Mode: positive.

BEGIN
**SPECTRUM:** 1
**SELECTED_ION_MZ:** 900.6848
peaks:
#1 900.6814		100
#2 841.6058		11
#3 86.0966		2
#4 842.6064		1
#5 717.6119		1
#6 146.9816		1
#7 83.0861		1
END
Unknown.

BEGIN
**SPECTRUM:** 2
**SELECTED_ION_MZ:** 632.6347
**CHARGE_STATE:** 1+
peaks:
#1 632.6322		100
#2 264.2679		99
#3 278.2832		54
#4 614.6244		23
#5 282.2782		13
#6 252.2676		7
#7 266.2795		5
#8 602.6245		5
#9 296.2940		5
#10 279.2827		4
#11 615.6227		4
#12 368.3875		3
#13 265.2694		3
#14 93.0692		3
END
Composition C42H82NO2+; not identified further. Likely class: Sphingolipids.

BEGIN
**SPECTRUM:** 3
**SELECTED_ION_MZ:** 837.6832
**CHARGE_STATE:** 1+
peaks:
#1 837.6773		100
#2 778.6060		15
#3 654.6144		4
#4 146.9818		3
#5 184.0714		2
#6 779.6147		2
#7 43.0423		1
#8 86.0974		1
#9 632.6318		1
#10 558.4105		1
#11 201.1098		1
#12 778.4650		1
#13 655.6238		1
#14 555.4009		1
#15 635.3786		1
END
Likely formula C47H95N2O6P ([M+Na]+, ion C47H95N2NaO6P+). Likely class: Sphingolipids.

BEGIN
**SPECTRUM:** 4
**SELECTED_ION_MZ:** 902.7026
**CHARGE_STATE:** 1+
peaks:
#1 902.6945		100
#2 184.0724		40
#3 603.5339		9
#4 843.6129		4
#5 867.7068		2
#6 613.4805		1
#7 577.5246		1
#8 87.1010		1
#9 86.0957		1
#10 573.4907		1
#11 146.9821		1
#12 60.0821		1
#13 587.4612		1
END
Unknown.

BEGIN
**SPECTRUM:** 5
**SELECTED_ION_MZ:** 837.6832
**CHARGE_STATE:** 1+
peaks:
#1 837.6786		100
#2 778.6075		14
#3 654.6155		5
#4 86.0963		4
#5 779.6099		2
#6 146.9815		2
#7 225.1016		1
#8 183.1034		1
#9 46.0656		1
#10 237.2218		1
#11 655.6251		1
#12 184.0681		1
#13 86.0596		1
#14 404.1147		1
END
Fragments: 778.6075 C44H86NNaO6P+, 86.0963 C5H12N+. Likely formula C47H95N2O6P ([M+Na]+, ion C47H95N2NaO6P+). Likely class: Sphingolipids.

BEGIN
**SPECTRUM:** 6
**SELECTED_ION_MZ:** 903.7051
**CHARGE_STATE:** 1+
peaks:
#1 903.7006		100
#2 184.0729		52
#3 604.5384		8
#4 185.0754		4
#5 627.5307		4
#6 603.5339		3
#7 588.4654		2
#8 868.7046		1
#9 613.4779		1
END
Unassigned.

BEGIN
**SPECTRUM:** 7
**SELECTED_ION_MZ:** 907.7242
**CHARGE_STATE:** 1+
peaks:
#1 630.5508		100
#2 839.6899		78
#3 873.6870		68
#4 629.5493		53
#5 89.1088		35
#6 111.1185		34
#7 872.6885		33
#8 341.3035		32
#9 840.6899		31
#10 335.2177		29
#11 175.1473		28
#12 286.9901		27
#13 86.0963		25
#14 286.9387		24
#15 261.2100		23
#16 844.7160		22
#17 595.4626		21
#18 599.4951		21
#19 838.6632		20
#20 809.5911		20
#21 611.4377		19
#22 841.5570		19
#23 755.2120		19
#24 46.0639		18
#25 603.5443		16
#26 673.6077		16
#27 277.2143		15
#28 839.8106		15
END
Not annotated.

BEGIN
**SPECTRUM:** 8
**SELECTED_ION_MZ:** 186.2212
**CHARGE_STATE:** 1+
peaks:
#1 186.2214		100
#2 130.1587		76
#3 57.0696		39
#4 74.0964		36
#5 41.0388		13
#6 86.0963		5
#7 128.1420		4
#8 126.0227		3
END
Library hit: Tributylamine; C12H27N; [M+H]+; C(C)CCN(CCCC)CCCC.

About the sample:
Sample origin: Homo sapiens
Instrument: 6545 Q-TOF LC/MS
Project: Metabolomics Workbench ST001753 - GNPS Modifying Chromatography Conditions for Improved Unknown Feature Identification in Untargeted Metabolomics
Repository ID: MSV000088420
